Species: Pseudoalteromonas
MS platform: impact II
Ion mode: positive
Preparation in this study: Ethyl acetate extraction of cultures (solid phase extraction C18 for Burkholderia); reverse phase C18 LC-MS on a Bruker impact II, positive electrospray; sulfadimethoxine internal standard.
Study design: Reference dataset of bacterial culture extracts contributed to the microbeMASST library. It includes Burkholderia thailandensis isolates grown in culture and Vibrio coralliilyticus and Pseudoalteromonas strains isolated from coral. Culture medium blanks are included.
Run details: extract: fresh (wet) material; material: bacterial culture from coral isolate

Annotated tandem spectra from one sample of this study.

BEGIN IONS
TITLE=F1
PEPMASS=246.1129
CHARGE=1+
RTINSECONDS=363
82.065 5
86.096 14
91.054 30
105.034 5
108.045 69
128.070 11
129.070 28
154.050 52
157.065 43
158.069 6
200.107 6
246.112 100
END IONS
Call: The ion is C14H16NO3+. Confidence 0.96.
Peak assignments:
82.065 C5H8N+
91.054 C7H7+
105.034 C7H5O+
108.045 C6H6NO+
128.070 C6H10NO2+
129.070 C10H9+
154.050 C7H8NO3+ loss of C7H8
157.065 C11H9O+ loss of C3H7NO2
200.107 C13H14NO+ loss of CH2O2
246.112 C14H16NO3+ precursor

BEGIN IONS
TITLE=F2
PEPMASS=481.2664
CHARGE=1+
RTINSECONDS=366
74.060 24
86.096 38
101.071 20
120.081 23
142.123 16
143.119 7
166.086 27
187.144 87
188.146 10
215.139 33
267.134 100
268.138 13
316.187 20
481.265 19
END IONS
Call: Likely formula C23H36N4O7 ([M+H]+, ion C23H37N4O7+). Confidence 0.99.
Peak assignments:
74.060 C3H8NO+
86.096 C5H12N+
101.071 C4H9N2O+
120.081 C8H10N+
142.123 C8H16NO+
166.086 C9H12NO2+
187.144 C9H19N2O2+
215.139 C10H19N2O3+
267.134 C13H19N2O4+
316.187 C14H26N3O5+
481.265 C23H37N4O7+ precursor
Chance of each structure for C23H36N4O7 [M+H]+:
CCC(C)C(NC(=O)C(N)C(C)O)C(=O)NC(C(=O)NC(Cc1ccccc1)C(=O)O)C(C)O (in silico) (0.07)
CC(C)CC(NC(=O)C(N)C(C)O)C(=O)NC(C(=O)NC(Cc1ccccc1)C(=O)O)C(C)O (in silico) (0.04)
none of these (0.89)

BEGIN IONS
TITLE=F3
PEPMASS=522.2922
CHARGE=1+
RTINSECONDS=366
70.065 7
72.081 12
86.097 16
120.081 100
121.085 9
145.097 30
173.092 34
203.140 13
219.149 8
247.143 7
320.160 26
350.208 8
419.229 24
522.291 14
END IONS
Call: The ion is C25H40N5O7+. This ion alone may not settle the call. Confidence 0.94.
Peak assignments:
70.065 C4H8N+
72.081 C4H10N+
86.097 C5H12N+
120.081 C8H10N+
145.097 C6H13N2O2+
173.092 C7H13N2O3+
203.140 C9H19N2O3+
219.149 C13H19N2O+
247.143 C14H19N2O2+
320.160 C16H22N3O4+
350.208 C18H28N3O4+
419.229 C21H31N4O5+
522.291 C25H40N5O7+ precursor

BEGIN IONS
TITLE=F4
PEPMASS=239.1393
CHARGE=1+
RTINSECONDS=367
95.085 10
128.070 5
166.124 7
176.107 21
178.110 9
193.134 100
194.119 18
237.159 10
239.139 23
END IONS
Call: Likely formula C12H18N2O3 ([M+H]+, ion C12H19N2O3+). Confidence 0.83.
Peak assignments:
95.085 C7H11+
128.070 C6H10NO2+
176.107 C11H14NO+ loss of CH5NO2
193.134 C11H17N2O+ loss of CH2O2
239.139 C12H19N2O3+ precursor

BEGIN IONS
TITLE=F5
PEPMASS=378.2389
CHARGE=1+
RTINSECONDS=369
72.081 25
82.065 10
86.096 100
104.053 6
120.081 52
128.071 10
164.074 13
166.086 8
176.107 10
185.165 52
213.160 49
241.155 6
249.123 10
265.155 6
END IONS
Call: Likely formula C20H31N3O4 ([M+H]+, ion C20H32N3O4+). Confidence 0.96.
Peak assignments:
72.081 C4H10N+
82.065 C5H8N+
86.096 C5H12N+
120.081 C8H10N+
128.071 C6H10NO2+
166.086 C9H12NO2+
176.107 C11H14NO+
185.165 C10H21N2O+
213.160 C11H21N2O2+
241.155 C12H21N2O3+
249.123 C13H17N2O3+
265.155 C14H21N2O3+
Chance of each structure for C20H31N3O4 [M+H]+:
Ile-Val-Phe, CCC(C)C(N)C(=O)NC(C(=O)NC(Cc1ccccc1)C(=O)O)C(C)C (0.44)
Leu-Val-Phe, CC(C)CC(N)C(=O)NC(C(=O)NC(Cc1ccccc1)C(=O)O)C(C)C (0.04)
Val-Ile-Phe, CCC(C)C(NC(=O)C(N)C(C)C)C(=O)NC(Cc1ccccc1)C(=O)O (0.03)
none of these (0.49)

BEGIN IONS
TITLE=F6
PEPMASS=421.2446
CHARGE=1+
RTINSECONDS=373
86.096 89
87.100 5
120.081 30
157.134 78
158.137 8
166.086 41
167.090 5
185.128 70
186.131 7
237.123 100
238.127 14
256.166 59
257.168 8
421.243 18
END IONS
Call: Likely formula C21H32N4O5 ([M+H]+, ion C21H33N4O5+). Confidence 0.99.
Peak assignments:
86.096 C5H12N+
120.081 C8H10N+
157.134 C8H17N2O+
166.086 C9H12NO2+
185.128 C9H17N2O2+
237.123 C12H17N2O3+
256.166 C12H22N3O3+
421.243 C21H33N4O5+ precursor
Chance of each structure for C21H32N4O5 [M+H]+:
CC(C)CC(N)C(=O)NC(C)C(=O)NC(C)C(=O)NC(Cc1ccccc1)C(=O)O (in silico) (0.16)
CCC(C)C(N)C(=O)NC(C)C(=O)NC(C)C(=O)NC(Cc1ccccc1)C(=O)O (in silico) (0.03)
none of these (0.81)

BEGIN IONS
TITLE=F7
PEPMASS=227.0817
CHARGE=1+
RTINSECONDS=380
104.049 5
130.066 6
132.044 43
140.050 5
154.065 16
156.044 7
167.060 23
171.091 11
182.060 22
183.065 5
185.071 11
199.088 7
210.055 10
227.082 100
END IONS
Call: Likely formula C13H10N2O2 ([M+H]+, ion C13H11N2O2+). Confidence 0.97.
Peak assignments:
104.049 C7H6N+
130.066 C9H8N+ loss of C4H3NO2
132.044 C8H6NO+ loss of C5H5NO
140.050 C10H6N+ loss of C3H5NO2
154.065 C11H8N+ loss of C2H3NO2
156.044 C10H6NO+ loss of C3H5NO
167.060 C11H7N2+ loss of C2H4O2
171.091 C11H11N2+ loss of C2O2
182.060 C12H8NO+ loss of CH3NO
185.071 C11H9N2O+ loss of C2H2O
210.055 C13H8NO2+ loss of NH3
227.082 C13H11N2O2+ precursor
Chance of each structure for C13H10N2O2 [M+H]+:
5-hydroxy-3-(1H-pyrrol-2-ylmethylidene)-1H-indol-2-one, O=C1Nc2ccc(O)cc2C1=Cc1ccc[nH]1 (0.06)
4-hydroxy-3-(1H-pyrrol-2-ylmethylidene)-1H-indol-2-one, O=C1Nc2cccc(O)c2C1=Cc1ccc[nH]1 (0.04)
none of these (0.90)

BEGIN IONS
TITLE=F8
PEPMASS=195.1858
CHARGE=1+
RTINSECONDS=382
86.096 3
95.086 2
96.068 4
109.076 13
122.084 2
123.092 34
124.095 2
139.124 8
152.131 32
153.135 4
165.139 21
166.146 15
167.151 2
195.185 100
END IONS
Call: The ion is C12H23N2+. Confidence 1.00.
Peak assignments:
86.096 C5H12N+
95.086 C7H11+
109.076 C6H9N2+ loss of C6H14
123.092 C7H11N2+ loss of C5H12
139.124 C8H15N2+ loss of C4H8
165.139 C10H17N2+ loss of C2H6
195.185 C12H23N2+ precursor
